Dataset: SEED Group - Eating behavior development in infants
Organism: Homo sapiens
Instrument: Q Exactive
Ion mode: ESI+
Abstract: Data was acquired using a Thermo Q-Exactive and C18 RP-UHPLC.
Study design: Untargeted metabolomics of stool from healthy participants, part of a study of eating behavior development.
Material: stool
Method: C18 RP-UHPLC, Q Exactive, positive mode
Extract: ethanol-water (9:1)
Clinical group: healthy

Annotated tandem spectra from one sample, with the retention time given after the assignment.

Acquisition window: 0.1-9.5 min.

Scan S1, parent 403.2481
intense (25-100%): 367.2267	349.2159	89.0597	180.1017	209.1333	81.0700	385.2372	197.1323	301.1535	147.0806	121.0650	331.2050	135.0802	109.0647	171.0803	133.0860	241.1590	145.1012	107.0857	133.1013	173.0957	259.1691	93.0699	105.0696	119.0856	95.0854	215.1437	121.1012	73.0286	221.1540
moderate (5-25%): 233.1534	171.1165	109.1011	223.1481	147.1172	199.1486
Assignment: Peaks explained: 367.2267 C24H31O3+, 349.2159 C24H29O2+, 209.1333 C16H17+, 81.0700 C6H9+. Ion C24H35O5+, likely [M+H]+ of C24H34O5; structure open. Likely class: Steroids and steroid derivatives. (p = 0.82). Elutes at 4.1 min.
Possible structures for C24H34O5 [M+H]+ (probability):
- CC(CCC(=O)O)C1CCC2C3C(=CC(O)C12C)C1(C)C=CC(O)=CC1CC3O 0.13
- CC(CCC(=O)O)C1CCC2C3CC(O)C4=CC(=O)C=CC4(C)C3CC(O)C12C (in silico) 0.08
- none of these 0.79

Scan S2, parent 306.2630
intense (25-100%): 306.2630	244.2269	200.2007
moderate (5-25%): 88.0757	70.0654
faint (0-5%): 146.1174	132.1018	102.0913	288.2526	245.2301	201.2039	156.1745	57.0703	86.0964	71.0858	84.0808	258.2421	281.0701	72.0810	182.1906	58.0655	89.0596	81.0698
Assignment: The ion is C16H36NO4+. (p = 0.99). Elutes at 3.7 min.

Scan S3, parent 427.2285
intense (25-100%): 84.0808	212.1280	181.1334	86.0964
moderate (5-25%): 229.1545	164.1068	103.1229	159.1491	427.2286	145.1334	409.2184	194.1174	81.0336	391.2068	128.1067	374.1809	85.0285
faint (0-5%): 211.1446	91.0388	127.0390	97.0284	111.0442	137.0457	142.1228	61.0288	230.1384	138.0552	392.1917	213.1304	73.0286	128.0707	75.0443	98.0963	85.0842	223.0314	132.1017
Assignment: Ion C17H35N2O10+, likely [M+H]+ of C17H34N2O10; structure open. Likely class: Organooxygen compounds. (p = 0.93). Elutes at 0.4 min.

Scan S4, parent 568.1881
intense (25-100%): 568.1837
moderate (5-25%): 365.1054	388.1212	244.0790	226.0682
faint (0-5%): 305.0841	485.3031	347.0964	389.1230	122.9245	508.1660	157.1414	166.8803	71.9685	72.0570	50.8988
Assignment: Main product ions: 388.1212 C14H23NNaO10+, 365.1054 C12H22NaO11+, 244.0790 C8H15NNaO6+, 226.0682 C8H13NNaO5+. [M+Na]+ of C20H35NO16: Glycan Lacto-N-triaose, CC(=O)NC1C(OC2C(O)C(CO)OC(OC3C(CO)OC(O)C(O)C3O)C2O)OC(CO)C(O)C1O, or an isomer much like it. Likely class: Organooxygen compounds. (p = 0.90). Elutes at 0.3 min.

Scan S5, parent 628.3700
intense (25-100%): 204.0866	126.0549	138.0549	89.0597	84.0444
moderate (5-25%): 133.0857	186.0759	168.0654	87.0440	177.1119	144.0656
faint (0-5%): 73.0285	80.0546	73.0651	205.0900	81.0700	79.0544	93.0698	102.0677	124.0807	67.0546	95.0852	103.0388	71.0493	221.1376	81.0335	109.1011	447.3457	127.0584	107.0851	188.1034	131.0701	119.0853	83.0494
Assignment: Fragments: 204.0866 C8H14NO5+, 138.0549 C7H8NO2+, 126.0549 C6H8NO2+, 89.0597 C4H9O2+. The ion is C32H54NO11+. (p = 0.98). Elutes at 4.2 min.

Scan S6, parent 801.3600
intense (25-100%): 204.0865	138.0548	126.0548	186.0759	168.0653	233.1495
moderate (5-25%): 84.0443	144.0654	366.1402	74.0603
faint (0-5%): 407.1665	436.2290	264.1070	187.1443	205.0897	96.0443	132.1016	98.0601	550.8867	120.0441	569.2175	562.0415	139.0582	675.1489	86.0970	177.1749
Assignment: Peaks explained: 233.1495 C10H21N2O4+, 204.0865 C8H14NO5+, 186.0759 C8H12NO4+, 168.0653 C8H10NO3+, 138.0548 C7H8NO2+, 126.0548 C6H8NO2+. Ion C32H57N4O19+, likely [M+H]+ of C32H56N4O19; structure open. Likely class: Organooxygen compounds. (p = 0.95). Elutes at 0.7 min.

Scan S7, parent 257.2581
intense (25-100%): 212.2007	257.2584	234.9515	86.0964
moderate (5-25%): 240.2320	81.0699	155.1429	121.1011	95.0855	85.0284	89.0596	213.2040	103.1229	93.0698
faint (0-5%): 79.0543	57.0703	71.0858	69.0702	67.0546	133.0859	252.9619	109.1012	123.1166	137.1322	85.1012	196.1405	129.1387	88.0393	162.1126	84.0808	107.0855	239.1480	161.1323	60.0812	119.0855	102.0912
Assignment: Fragments: 240.2320 C15H30NO+, 212.2007 C13H26NO+, 155.1429 C10H19O+, 121.1011 C9H13+, 86.0964 C5H12N+, 81.0699 C6H9+. Ion C15H33N2O+, likely [M+H]+ of C15H32N2O; structure open. (p = 0.91). Elutes at 4.6 min.

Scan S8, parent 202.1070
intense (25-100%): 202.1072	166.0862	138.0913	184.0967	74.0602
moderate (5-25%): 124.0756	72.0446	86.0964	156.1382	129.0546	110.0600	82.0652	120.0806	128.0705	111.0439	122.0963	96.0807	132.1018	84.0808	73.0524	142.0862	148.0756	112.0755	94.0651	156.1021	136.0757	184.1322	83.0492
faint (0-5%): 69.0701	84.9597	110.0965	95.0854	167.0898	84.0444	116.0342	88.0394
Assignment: The ion is C9H16NO4+. (p = 0.98). Elutes at 0.5 min.

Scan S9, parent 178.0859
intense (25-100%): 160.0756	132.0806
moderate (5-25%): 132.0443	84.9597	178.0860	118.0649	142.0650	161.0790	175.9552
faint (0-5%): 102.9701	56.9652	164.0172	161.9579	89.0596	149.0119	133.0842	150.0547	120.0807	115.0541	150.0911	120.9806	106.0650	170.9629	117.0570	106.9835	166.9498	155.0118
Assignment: Main product ions: 160.0756 C10H10NO+, 132.0806 C9H10N+, 132.0443 C8H6NO+. Ion C10H12NO2+, likely [M+H]+ of C10H11NO2; structure open. (p = 0.88). Elutes at 1.5 min.
Possible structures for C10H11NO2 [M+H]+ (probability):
- 3-(2-hydroxyethyl)-1,3-dihydroindol-2-one, O=C1Nc2ccccc2C1CCO 0.08
- 3-hydroxy-1,3,4,5-tetrahydro-1-benzazepin-2-one, O=C1Nc2ccccc2CCC1O 0.08
- 3a-Hydroxyfuroindoline, OC12CCOC1Nc1ccccc12 0.04
- CC1c2ccccc2NC(=O)C1O (in silico) 0.03
- none of these 0.77

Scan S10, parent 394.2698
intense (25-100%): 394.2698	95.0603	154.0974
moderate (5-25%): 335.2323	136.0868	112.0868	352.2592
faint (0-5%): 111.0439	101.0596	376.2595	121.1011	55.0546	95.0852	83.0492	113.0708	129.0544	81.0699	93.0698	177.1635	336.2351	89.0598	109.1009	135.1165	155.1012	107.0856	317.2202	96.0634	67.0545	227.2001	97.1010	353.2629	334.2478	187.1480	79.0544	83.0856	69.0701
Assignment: Formula C21H35N3O4 ([M+H]+), rings plus double bonds: 6. No structure assigned. Elutes at 3.8 min.

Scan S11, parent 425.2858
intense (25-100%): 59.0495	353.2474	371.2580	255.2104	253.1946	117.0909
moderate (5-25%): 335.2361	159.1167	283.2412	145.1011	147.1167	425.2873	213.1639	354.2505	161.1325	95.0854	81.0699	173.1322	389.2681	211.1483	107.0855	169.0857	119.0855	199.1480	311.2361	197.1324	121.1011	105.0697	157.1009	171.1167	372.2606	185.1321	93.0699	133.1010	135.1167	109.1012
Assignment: Ion C24H41O6+, likely [M+H]+ of C24H40O6; structure open. Likely class: Steroids and steroid derivatives. (p = 0.91). Elutes at 4.2 min.
